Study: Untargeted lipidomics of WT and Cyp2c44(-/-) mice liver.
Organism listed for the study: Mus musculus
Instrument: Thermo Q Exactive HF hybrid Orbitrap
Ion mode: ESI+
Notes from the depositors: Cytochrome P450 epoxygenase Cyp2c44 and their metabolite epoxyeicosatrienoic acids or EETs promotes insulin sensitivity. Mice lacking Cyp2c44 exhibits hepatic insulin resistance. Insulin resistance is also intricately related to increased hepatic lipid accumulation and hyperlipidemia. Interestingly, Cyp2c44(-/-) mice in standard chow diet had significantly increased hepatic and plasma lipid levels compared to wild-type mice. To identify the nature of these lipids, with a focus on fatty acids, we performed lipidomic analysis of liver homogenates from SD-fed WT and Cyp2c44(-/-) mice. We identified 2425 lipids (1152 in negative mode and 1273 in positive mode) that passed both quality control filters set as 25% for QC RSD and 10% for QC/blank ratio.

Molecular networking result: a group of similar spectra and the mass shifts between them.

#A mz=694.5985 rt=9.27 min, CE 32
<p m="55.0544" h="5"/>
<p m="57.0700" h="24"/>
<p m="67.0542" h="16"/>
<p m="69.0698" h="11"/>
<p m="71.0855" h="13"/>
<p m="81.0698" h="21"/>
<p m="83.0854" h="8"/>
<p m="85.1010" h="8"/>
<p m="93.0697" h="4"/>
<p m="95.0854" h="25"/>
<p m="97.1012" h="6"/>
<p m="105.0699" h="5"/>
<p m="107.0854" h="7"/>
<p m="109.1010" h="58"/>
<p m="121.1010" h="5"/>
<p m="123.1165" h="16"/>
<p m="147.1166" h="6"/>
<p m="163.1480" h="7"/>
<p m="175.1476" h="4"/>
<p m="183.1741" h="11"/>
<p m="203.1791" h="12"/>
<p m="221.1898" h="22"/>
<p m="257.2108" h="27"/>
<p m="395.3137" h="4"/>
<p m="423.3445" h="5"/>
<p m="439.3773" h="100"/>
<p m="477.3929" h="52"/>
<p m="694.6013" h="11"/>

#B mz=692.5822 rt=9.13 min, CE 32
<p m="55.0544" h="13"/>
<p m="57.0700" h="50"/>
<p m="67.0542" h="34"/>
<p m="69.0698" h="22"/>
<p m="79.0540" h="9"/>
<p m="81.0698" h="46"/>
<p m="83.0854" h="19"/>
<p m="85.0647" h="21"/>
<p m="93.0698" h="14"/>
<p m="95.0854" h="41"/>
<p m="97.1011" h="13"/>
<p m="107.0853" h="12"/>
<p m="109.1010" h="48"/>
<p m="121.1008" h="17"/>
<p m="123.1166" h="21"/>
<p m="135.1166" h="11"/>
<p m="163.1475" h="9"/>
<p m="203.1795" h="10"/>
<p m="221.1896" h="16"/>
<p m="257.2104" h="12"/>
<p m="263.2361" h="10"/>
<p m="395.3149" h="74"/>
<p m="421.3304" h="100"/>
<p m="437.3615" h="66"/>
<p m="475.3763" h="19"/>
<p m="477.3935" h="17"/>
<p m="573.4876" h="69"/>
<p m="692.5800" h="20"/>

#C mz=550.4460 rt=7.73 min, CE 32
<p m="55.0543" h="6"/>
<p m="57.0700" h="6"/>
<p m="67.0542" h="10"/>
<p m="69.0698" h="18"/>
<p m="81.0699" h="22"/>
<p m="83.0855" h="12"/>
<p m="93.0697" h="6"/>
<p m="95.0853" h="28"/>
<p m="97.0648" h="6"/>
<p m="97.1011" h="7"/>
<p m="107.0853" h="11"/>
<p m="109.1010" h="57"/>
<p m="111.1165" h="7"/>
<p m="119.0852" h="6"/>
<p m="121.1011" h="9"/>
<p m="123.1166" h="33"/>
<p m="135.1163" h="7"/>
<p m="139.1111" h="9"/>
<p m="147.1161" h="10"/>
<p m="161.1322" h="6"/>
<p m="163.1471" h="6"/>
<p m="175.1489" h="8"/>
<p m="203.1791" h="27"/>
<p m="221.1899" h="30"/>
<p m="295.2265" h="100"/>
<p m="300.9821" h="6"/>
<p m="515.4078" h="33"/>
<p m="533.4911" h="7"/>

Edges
A = B +H2 (2.0163)
A = C +C9H20O (144.1526)

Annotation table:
B: Assigned ions: 573.4876 C37H65O4+, 437.3615 C27H49O4+, 421.3304 C26H45O4+, 395.3149 C24H43O4+, 109.1010 C8H13+, 57.0700 C4H9+. Lipid: TG 39:3 (C42H74O6, [M+NH4]+).
A: [M+NH4]+ of TG 39:2, C42H76O6 (rule-based lipid annotation).
C: [M+NH4]+ of DG 15:2_15:2, C33H56O5 (rule-based lipid annotation). Chain lengths come from the fragments; sn-positions and double-bond positions are open.
